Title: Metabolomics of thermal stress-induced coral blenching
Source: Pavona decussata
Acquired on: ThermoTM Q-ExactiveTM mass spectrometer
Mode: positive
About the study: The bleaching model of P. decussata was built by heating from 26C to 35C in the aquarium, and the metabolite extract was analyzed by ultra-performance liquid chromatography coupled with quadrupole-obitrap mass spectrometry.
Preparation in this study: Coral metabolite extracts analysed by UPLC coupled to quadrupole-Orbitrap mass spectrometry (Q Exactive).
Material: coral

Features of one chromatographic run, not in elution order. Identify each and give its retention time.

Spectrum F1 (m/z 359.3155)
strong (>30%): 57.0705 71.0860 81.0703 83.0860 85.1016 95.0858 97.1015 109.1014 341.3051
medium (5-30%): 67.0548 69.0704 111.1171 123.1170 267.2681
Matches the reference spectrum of MG 18:0: C21H42O4, ion [M+H]+. Belongs to monoacylglycerol. RT 24.5 min.
Peak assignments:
57.0705 C4H9+
67.0548 C5H7+
69.0704 C5H9+
71.0860 C5H11+
81.0703 C6H9+
83.0860 C6H11+
85.1016 C6H13+
95.0858 C7H11+
97.1015 C7H13+
109.1014 C8H13+
111.1171 C8H15+
123.1170 C9H15+
267.2681 C18H35O+ loss of C3H8O3
341.3051 C21H41O3+ loss of H2O

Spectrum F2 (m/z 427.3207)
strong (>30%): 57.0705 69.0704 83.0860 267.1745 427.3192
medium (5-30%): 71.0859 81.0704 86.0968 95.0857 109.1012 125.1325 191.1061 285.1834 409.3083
The ion is best explained as C28H43O3+. RT 24.7 min.
Peak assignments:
57.0705 C4H9+
69.0704 C5H9+
71.0859 C5H11+
81.0704 C6H9+
83.0860 C6H11+
95.0857 C7H11+
109.1012 C8H13+
125.1325 C9H17+
191.1061 C12H15O2+
267.1745 C19H23O+ loss of C9H20O2
427.3192 C28H43O3+ precursor

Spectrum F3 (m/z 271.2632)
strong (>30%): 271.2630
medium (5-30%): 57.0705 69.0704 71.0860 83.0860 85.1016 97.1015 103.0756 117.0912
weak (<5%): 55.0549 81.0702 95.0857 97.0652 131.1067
Ion formula C17H35O2+; adduct and structure open. Class: Fatty Acyls. RT 25.7 min.
Peak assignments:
55.0549 C4H7+
57.0705 C4H9+
69.0704 C5H9+
71.0860 C5H11+
81.0702 C6H9+ loss of C11H26O2
83.0860 C6H11+ loss of C11H24O2
85.1016 C6H13+ loss of C11H22O2
95.0857 C7H11+ loss of C10H24O2
97.0652 C6H9O+ loss of C11H26O
97.1015 C7H13+ loss of C10H22O2
103.0756 C5H11O2+ loss of C12H24
117.0912 C6H13O2+ loss of C11H22
131.1067 C7H15O2+ loss of C10H20
271.2630 C17H35O2+ precursor

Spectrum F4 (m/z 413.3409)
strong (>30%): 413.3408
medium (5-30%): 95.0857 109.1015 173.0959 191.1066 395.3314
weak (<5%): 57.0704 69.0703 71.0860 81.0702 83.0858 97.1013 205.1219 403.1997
Ion formula C28H45O2+; adduct and structure open. Class: Steroids and steroid derivatives. RT 25.2 min.
Peak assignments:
57.0704 C4H9+
69.0703 C5H9+
71.0860 C5H11+
81.0702 C6H9+
83.0858 C6H11+
95.0857 C7H11+
97.1013 C7H13+
109.1015 C8H13+
173.0959 C12H13O+
191.1066 C12H15O2+
205.1219 C13H17O2+
395.3314 C28H43O+ loss of H2O
413.3408 C28H45O2+ precursor

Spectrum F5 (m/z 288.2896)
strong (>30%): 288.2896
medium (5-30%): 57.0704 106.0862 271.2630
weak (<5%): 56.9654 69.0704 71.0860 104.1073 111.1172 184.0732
Formula C17H37NO2 ([M+H]+), rings plus double bonds: 0. No structure assigned. RT 25.7 min.
Peak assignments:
57.0704 C4H9+
69.0704 C5H9+
71.0860 C5H11+
104.1073 C5H14NO+ loss of C12H24O
106.0862 C4H12NO2+ loss of C13H26
111.1172 C8H15+ loss of C9H23NO2
271.2630 C17H35O2+ loss of NH3
288.2896 C17H38NO2+ precursor

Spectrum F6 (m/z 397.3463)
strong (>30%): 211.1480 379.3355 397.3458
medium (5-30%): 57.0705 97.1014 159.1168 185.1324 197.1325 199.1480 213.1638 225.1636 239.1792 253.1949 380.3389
Ion formula C28H45O+; adduct and structure open. Class: Steroids and steroid derivatives. RT 25.7 min.
Peak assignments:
57.0705 C4H9+
97.1014 C7H13+
159.1168 C12H15+
185.1324 C14H17+
197.1325 C15H17+
199.1480 C15H19+ loss of C13H26O
211.1480 C16H19+ loss of C12H26O
213.1638 C16H21+ loss of C12H24O
225.1636 C17H21+ loss of C11H24O
239.1792 C18H23+ loss of C10H22O
253.1949 C19H25+ loss of C9H20O
379.3355 C28H43+ loss of H2O
397.3458 C28H45O+ precursor

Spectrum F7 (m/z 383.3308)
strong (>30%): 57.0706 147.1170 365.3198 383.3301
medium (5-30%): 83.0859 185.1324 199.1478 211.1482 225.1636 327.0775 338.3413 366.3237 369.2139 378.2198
Ion formula C27H43O+; adduct and structure open. RT 25.1 min.
Peak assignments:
57.0706 C4H9+
83.0859 C6H11+
147.1170 C11H15+
185.1324 C14H17+ loss of C13H26O
199.1478 C15H19+ loss of C12H24O
211.1482 C16H19+ loss of C11H24O
225.1636 C17H21+ loss of C10H22O
365.3198 C27H41+ loss of H2O
383.3301 C27H43O+ precursor

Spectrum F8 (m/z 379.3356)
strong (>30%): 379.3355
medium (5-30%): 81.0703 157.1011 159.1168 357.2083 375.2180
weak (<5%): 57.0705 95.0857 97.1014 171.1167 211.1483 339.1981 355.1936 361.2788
Ion formula C28H43+; adduct and structure open. RT 25.7 min.
Possible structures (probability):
Cc1c2c(cc3c1CCC1(C)C3CCC1C(C)CCC(C)C(C)C)CC(O)CC2 as [M+H-H2O]+ (0.11)
CC(C)C(C)CCC(C)C1CCC2C3=C(CCC21C)C1(C)CCC(O)CC1=CC3O as [M+H-2H2O]+ (in silico) (0.05)
not listed (0.84)
Peak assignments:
57.0705 C4H9+
81.0703 C6H9+
95.0857 C7H11+
97.1014 C7H13+
157.1011 C12H13+
159.1168 C12H15+
171.1167 C13H15+
211.1483 C16H19+ loss of C12H24
379.3355 C28H43+ precursor

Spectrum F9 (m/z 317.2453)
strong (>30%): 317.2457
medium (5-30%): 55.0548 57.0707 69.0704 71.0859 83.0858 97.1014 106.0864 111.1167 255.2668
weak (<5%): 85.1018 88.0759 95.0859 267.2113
Ion formula C19H34NaO2+; adduct and structure open. Another ion of the same compound would help confirm this. RT 24.9 min.
Peak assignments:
55.0548 C4H7+
57.0707 C4H9+
69.0704 C5H9+
71.0859 C5H11+
83.0858 C6H11+
85.1018 C6H13+
95.0859 C7H11+
97.1014 C7H13+
111.1167 C8H15+
317.2457 C19H34NaO2+ precursor

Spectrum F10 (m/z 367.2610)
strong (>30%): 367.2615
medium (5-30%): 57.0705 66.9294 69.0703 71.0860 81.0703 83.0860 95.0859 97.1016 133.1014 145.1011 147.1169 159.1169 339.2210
Ion formula C23H36NaO2+; adduct and structure open. Another ion of the same compound would help confirm this. RT 25.1 min.
Peak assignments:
57.0705 C4H9+
69.0703 C5H9+
71.0860 C5H11+
81.0703 C6H9+
83.0860 C6H11+
95.0859 C7H11+
97.1016 C7H13+
133.1014 C10H13+
145.1011 C11H13+
147.1169 C11H15+
159.1169 C12H15+
367.2615 C23H36NaO2+ precursor

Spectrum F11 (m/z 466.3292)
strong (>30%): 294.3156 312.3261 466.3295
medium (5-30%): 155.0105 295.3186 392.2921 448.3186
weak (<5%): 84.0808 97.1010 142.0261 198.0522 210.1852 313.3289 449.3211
C23H49NO6P+; most likely C23H48NO6P as [M+H]+. No structure assigned. Class: Glycerophospholipids. RT 24.4 min.
Peak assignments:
155.0105 C3H8O5P+
294.3156 C20H40N+ loss of C3H9O6P
312.3261 C20H42NO+ loss of C3H7O5P
392.2921 C20H43NO4P+ loss of C3H6O2
448.3186 C23H47NO5P+ loss of H2O
466.3295 C23H49NO6P+ precursor

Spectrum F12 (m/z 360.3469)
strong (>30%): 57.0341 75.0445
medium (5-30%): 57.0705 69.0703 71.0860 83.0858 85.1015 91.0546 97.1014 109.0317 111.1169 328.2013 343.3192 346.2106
Ion formula C21H46NO3+; adduct and structure open. RT 25.4 min.
Peak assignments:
57.0341 C3H5O+
57.0705 C4H9+
69.0703 C5H9+
71.0860 C5H11+
75.0445 C3H7O2+
83.0858 C6H11+
85.1015 C6H13+
91.0546 C7H7+
97.1014 C7H13+
111.1169 C8H15+

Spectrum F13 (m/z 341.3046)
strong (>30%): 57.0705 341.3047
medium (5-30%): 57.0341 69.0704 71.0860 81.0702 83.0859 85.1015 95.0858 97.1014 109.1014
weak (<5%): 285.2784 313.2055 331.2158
Ion formula C21H41O3+; adduct and structure open. Class: Glycerolipids. RT 24.5 min.
Peak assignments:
57.0341 C3H5O+
57.0705 C4H9+
69.0704 C5H9+
71.0860 C5H11+
81.0702 C6H9+
83.0859 C6H11+
85.1015 C6H13+
95.0858 C7H11+
97.1014 C7H13+
109.1014 C8H13+
285.2784 C18H37O2+ loss of C3H4O
341.3047 C21H41O3+ precursor

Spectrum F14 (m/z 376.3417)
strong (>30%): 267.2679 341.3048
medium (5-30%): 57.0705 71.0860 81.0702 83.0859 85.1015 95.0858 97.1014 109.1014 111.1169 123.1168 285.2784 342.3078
[M+NH4]+ of C21H42O4. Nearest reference: MG 18:0; the fit is partial. Compound class: monoacylglycerol. RT 24.5 min.
Peak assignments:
71.0860 C5H11+
81.0702 C6H9+
83.0859 C6H11+
85.1015 C6H13+
95.0858 C7H11+
97.1014 C7H13+
109.1014 C8H13+
111.1169 C8H15+
123.1168 C9H15+
267.2679 C18H35O+ loss of C3H11NO3
285.2784 C18H37O2+ loss of C3H9NO2
341.3048 C21H41O3+ loss of H2O + NH3

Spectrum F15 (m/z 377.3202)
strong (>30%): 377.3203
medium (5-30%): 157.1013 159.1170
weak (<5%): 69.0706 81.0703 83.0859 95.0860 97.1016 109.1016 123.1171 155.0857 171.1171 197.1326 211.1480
Ion formula C28H41+; adduct and structure open. Class: Steroids and steroid derivatives. RT 24.7 min.
Peak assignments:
69.0706 C5H9+
81.0703 C6H9+
83.0859 C6H11+
95.0860 C7H11+
97.1016 C7H13+
109.1016 C8H13+
123.1171 C9H15+
155.0857 C12H11+
157.1013 C12H13+
159.1170 C12H15+
171.1171 C13H15+
197.1326 C15H17+ loss of C13H24
211.1480 C16H19+ loss of C12H22
377.3203 C28H41+ precursor

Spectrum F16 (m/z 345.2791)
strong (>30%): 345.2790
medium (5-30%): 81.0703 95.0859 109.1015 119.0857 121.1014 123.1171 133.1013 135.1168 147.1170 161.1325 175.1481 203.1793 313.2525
Level 3: related to FA 22:5, with +CH2 (+14.0157 Da). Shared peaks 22, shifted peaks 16. So [M+H]+ of C23H36O2. Likely change: one more CH2 (methylated form or homolog). The link is tentative. RT 25.1 min.
Peak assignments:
81.0703 C6H9+
95.0859 C7H11+
109.1015 C8H13+
119.0857 C9H11+
121.1014 C9H13+
123.1171 C9H15+
133.1013 C10H13+
135.1168 C10H15+
147.1170 C11H15+ loss of C12H22O2
161.1325 C12H17+ loss of C11H20O2
175.1481 C13H19+ loss of C10H18O2
203.1793 C15H23+ loss of C8H14O2
313.2525 C22H33O+ loss of CH4O
345.2790 C23H37O2+ precursor

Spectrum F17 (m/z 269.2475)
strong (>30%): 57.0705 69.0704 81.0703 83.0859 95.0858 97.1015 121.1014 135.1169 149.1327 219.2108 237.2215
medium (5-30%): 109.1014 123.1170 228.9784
Ion formula C17H33O2+; adduct and structure open. Class: Fatty Acyls. RT 24.4 min.
Possible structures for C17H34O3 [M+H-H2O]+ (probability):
methyl 7-hydroxyhexadecanoate, CCCCCCCCCC(O)CCCCCC(=O)OC (0.07)
methyl 10-hydroxyhexadecanoate, CCCCCCC(O)CCCCCCCCC(=O)OC (0.07)
methyl 8-hydroxyhexadecanoate, CCCCCCCCC(O)CCCCCCC(=O)OC (0.06)
methyl 6-hydroxyhexadecanoate, CCCCCCCCCCC(O)CCCCC(=O)OC (0.05)
methyl 9-hydroxyhexadecanoate, CCCCCCCC(O)CCCCCCCC(=O)OC (0.03)
not listed (0.72)
Peak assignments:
57.0705 C4H9+
69.0704 C5H9+
81.0703 C6H9+ loss of C11H24O2
83.0859 C6H11+ loss of C11H22O2
95.0858 C7H11+ loss of C10H22O2
97.1015 C7H13+ loss of C10H20O2
109.1014 C8H13+ loss of C9H20O2
121.1014 C9H13+ loss of C8H20O2
123.1170 C9H15+ loss of C8H18O2
135.1169 C10H15+ loss of C7H18O2
219.2108 C16H27+ loss of CH6O2
237.2215 C16H29O+ loss of CH4O

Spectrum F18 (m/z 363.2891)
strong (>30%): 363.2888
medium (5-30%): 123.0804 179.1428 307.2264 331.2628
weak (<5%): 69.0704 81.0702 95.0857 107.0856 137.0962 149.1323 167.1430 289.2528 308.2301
Ion formula C23H39O3+; adduct and structure open. RT 24.3 min.
Peak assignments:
69.0704 C5H9+
81.0702 C6H9+
95.0857 C7H11+
107.0856 C8H11+
123.0804 C8H11O+
137.0962 C9H13O+
149.1323 C11H17+
167.1430 C11H19O+ loss of C12H20O2
179.1428 C12H19O+ loss of C11H20O2
289.2528 C20H33O+ loss of C3H6O2
307.2264 C19H31O3+ loss of C4H8
331.2628 C22H35O2+ loss of CH4O
363.2888 C23H39O3+ precursor

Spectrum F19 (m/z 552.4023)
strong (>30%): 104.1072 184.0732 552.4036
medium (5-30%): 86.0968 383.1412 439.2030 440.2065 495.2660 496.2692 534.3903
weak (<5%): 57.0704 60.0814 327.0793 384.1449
[M+H]+ of LPC 20:0, C28H58NO7P (rule-based lipid annotation). RT 24.8 min.
Peak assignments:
60.0814 C3H10N+
86.0968 C5H12N+
104.1072 C5H14NO+
184.0732 C5H15NO4P+
552.4036 C28H59NO7P+ precursor

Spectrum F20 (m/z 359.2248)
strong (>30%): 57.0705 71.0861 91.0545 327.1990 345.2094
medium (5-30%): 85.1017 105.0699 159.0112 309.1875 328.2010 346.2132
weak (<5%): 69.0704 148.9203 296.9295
Level 4: C19H34O4S | [M+H]+. RT 25.3 min.
Peak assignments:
57.0705 C4H9+
69.0704 C5H9+
71.0861 C5H11+
85.1017 C6H13+
91.0545 C7H7+
105.0699 C8H9+
159.0112 C6H7O3S+
327.1990 C18H31O3S+ loss of CH4O
345.2094 C18H33O4S+ loss of CH2

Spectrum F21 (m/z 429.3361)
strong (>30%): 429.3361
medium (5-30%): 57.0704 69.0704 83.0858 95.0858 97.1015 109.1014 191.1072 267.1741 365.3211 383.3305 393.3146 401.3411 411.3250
Ion formula C28H45O3+; adduct and structure open. Class: Steroids and steroid derivatives. RT 24.7 min.
Peak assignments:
57.0704 C4H9+
69.0704 C5H9+
83.0858 C6H11+
95.0858 C7H11+
97.1015 C7H13+
109.1014 C8H13+
191.1072 C12H15O2+
365.3211 C27H41+ loss of CH2O2 + H2O
383.3305 C27H43O+ loss of CH2O2
393.3146 C28H41O+ loss of 2 H2O
401.3411 C27H45O2+ loss of CO
411.3250 C28H43O2+ loss of H2O
429.3361 C28H45O3+ precursor

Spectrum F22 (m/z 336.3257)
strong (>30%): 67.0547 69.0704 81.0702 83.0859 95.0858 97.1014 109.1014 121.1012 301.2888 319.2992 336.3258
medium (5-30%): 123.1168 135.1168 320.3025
C22H42NO+; most likely C22H41NO as [M+H]+. No structure assigned. RT 24.8 min.
Peak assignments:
67.0547 C5H7+
69.0704 C5H9+
81.0702 C6H9+
83.0859 C6H11+
95.0858 C7H11+
97.1014 C7H13+
109.1014 C8H13+
121.1012 C9H13+
123.1168 C9H15+
135.1168 C10H15+
301.2888 C22H37+ loss of H2O + NH3
319.2992 C22H39O+ loss of NH3
336.3258 C22H42NO+ precursor

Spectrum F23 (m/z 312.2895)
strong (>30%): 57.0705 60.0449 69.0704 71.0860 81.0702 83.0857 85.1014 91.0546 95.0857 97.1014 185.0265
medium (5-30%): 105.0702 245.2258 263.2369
Ion formula C19H38NO2+; adduct and structure open. RT 24.9 min.
Peak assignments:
57.0705 C4H9+
60.0449 C2H6NO+
69.0704 C5H9+
71.0860 C5H11+
81.0702 C6H9+
83.0857 C6H11+
85.1014 C6H13+
91.0546 C7H7+
95.0857 C7H11+
97.1014 C7H13+
105.0702 C8H9+
263.2369 C18H31O+ loss of CH7NO

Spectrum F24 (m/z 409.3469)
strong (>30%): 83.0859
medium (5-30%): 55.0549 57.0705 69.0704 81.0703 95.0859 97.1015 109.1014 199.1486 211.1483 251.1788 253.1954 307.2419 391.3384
Tentative composition C29H45O+. RT 24.4 min.
Peak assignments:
55.0549 C4H7+
57.0705 C4H9+
69.0704 C5H9+
81.0703 C6H9+
83.0859 C6H11+
95.0859 C7H11+
97.1015 C7H13+
109.1014 C8H13+
199.1486 C15H19+
211.1483 C16H19+ loss of C13H26O
253.1954 C19H25+ loss of C10H20O
307.2419 C23H31+ loss of C6H14O
